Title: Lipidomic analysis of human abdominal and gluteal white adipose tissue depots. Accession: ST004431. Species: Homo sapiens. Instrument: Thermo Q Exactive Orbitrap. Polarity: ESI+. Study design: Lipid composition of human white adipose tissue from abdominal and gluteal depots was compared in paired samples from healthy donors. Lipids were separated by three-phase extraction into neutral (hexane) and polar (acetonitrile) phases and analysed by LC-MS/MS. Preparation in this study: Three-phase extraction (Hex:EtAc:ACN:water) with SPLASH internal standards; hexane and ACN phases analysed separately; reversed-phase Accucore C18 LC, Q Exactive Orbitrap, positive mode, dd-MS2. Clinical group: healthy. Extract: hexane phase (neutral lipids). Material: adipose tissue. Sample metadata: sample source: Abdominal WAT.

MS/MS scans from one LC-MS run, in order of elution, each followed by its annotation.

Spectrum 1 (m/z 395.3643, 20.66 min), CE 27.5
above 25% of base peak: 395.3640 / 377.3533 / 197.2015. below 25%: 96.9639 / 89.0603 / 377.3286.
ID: Best ion formula, uncertain: C24H47N2O2+. Estimated probability 0.78.

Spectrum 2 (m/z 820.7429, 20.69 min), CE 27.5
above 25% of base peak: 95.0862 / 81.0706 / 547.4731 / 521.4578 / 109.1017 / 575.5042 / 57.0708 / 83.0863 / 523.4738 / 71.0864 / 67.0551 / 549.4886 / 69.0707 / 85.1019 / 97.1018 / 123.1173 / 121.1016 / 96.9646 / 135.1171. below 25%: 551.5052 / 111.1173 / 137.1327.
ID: triacylglycerol; TG 48:2; C51H94O6; [M+NH4]+.

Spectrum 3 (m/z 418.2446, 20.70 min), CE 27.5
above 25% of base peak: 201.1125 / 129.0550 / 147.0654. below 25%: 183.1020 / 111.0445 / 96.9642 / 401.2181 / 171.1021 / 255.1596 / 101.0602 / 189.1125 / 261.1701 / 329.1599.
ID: Ion formula C20H36NO8+; adduct and structure open. Estimated probability 1.00.

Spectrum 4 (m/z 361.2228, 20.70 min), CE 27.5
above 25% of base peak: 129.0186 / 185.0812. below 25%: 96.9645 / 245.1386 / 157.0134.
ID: Putatively Tributyl citrate (C18H32O7, [M+H]+): CCCCOC(=O)CC(O)(CC(=O)OCCCC)C(=O)OCCCC. Compound class: Carboxylic acids and derivatives.

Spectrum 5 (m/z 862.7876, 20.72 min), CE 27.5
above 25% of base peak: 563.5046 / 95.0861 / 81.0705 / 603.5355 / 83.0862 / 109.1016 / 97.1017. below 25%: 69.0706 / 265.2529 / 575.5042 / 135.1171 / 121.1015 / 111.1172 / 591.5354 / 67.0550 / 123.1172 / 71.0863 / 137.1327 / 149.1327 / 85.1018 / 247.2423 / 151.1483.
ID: triacylglycerol; TG 51:2; C54H100O6; [M+NH4]+.

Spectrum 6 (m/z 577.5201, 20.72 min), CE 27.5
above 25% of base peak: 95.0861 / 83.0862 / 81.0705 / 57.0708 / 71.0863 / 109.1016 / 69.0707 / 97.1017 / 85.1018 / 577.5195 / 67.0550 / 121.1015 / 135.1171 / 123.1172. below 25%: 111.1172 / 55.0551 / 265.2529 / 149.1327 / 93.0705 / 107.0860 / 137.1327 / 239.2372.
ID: Ion formula C37H69O4+; adduct and structure open. Class: Glycerolipids. Estimated probability 1.00.

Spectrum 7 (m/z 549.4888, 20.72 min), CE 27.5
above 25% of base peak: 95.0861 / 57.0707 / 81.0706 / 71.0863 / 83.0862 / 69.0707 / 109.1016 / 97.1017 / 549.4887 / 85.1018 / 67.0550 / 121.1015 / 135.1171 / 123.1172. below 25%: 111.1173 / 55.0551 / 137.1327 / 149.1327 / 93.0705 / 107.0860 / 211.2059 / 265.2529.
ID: Ion formula C35H65O4+; adduct and structure open. Class: Glycerolipids. Estimated probability 1.00.

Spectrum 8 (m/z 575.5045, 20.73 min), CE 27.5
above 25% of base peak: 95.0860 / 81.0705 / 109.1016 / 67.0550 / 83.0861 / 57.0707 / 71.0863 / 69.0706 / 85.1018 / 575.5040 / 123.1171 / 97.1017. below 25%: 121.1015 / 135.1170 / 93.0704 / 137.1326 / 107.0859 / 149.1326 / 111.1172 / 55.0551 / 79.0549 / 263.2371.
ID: Ion formula C37H67O4+; adduct and structure open. Class: Glycerolipids. Estimated probability 1.00.

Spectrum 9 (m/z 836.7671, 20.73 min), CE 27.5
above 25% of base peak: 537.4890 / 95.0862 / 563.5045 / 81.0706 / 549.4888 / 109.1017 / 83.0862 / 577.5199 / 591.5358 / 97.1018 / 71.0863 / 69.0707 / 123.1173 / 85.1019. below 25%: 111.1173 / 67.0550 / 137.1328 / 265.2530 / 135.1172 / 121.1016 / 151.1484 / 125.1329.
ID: C52H102NO6+; most likely C52H98O6 as [M+NH4]+. No structure assigned. Class: Glycerolipids. Estimated probability 0.99.

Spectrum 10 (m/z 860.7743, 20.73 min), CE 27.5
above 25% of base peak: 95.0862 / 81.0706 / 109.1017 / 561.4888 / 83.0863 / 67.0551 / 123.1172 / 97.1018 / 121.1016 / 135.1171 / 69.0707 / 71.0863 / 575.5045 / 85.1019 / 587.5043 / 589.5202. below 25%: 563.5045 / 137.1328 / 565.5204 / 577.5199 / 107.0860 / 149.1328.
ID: triacylglycerol; TG 51:3; C54H98O6; [M+NH4]+.

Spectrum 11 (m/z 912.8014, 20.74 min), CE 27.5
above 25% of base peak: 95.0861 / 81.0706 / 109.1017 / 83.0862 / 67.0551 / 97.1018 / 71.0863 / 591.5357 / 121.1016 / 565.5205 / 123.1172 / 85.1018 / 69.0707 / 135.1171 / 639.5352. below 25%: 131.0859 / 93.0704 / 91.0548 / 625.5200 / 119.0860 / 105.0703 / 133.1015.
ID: Lipid: TG 55:5 (C58H102O6, [M+NH4]+).

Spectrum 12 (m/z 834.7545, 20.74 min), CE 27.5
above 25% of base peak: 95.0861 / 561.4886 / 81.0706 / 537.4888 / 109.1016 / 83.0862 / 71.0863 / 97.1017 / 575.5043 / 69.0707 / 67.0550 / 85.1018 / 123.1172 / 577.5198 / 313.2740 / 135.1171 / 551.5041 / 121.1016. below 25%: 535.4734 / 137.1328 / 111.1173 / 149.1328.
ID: No annotation.

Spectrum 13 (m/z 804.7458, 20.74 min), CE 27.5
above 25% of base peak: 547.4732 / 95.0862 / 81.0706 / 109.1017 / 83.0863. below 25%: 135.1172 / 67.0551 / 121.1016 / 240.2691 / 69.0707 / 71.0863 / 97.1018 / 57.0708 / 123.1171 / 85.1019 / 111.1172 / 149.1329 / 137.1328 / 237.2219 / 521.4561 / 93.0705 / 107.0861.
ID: Best ion formula, uncertain: C51H98NO5+.

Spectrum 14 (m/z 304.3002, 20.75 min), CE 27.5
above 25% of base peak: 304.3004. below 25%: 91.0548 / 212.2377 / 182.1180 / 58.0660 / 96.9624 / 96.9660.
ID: Benzododecinium, CCCCCCCCCCCC[N+](C)(C)Cc1ccccc1 or a close isomer (C21H38N, [M]+). Class: Benzene and substituted derivatives. Estimated probability 0.98.
Structure candidates for C21H38N [M]+, most likely first: 98% Benzododecinium, CCCCCCCCCCCC[N+](C)(C)Cc1ccccc1; 2% not listed

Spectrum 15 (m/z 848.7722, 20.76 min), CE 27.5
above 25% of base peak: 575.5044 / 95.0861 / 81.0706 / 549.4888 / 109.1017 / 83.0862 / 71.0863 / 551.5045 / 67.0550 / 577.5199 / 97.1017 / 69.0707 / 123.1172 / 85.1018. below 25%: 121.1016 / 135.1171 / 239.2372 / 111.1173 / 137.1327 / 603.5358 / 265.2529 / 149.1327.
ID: Lipid: TG 50:2 (C53H98O6, [M+NH4]+).

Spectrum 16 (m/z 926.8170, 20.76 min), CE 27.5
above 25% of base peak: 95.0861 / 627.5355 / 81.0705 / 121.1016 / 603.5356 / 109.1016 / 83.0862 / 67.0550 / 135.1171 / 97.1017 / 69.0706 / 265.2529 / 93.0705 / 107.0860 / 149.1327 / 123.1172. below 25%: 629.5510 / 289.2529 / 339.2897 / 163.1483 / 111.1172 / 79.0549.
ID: triacylglycerol; TG 56:5; C59H104O6; [M+NH4]+.

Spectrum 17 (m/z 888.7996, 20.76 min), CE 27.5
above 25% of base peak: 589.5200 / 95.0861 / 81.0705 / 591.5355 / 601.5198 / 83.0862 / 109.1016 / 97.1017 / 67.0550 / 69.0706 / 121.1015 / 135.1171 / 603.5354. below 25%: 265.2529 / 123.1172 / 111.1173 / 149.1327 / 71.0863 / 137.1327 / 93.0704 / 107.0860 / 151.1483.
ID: [M+NH4]+ of TG 53:3, C56H102O6 (rule-based lipid annotation).

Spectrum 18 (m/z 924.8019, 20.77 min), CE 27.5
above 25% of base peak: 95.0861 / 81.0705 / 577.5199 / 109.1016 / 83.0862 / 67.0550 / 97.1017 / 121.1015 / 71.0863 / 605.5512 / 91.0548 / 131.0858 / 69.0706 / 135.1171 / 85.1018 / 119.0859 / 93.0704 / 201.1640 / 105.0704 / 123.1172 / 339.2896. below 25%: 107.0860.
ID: triacylglycerol; TG 56:6; C59H102O6; [M+NH4]+. Sum composition; the individual chains are not resolved.

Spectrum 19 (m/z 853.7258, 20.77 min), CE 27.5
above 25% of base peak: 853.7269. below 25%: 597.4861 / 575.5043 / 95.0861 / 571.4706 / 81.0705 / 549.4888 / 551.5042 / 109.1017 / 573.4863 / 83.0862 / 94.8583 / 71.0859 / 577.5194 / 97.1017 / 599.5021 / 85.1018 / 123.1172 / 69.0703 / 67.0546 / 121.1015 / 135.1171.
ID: C53H98NaO6+; most likely C53H98O6 as [M+Na]+. No structure assigned. Class: Glycerolipids. Estimated probability 0.94.

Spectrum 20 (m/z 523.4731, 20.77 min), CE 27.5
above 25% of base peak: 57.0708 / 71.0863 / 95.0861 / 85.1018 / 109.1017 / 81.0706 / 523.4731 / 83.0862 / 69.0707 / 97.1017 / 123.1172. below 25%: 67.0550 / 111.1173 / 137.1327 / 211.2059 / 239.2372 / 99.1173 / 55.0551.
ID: Ion formula C33H63O4+; adduct and structure open. Class: Glycerolipids. Estimated probability 1.00.

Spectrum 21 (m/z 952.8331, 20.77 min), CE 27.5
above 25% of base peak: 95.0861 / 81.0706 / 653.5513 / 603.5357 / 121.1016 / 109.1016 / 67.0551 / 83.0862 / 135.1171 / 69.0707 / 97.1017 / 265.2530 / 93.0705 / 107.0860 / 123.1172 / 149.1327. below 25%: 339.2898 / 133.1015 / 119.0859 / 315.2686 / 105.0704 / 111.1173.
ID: triacylglycerol; TG 58:6; C61H106O6; [M+NH4]+.

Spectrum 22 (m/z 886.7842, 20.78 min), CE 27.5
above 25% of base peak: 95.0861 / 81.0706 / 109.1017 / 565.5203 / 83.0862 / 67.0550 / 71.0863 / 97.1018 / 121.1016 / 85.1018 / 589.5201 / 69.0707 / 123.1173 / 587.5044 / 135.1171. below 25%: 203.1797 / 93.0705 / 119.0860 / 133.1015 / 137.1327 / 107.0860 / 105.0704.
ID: Level 3: TG 53:4 | C56H100O6 | [M+NH4]+.

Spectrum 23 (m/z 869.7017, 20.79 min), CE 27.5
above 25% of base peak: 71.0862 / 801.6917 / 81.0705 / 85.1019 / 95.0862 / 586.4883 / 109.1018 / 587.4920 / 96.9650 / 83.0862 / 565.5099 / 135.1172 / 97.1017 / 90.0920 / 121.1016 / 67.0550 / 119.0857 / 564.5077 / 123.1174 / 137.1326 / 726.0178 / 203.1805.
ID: Best ion formula, uncertain: C53H98KO6+.

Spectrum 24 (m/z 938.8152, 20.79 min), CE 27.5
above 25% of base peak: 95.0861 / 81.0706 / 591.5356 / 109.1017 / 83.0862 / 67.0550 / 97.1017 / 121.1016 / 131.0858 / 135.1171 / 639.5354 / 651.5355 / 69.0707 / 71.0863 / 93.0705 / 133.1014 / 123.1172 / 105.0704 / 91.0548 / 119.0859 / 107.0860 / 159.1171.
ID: triacylglycerol; TG 57:6; C60H104O6; [M+NH4]+. Only the total of carbons and double bonds is known.

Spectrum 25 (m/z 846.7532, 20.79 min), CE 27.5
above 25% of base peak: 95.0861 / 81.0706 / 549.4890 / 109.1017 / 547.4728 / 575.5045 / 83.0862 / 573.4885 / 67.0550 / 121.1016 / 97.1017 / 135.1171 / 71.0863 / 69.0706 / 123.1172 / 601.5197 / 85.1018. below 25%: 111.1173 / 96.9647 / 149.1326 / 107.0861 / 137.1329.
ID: triacylglycerol; TG 50:3; C53H96O6; [M+NH4]+.
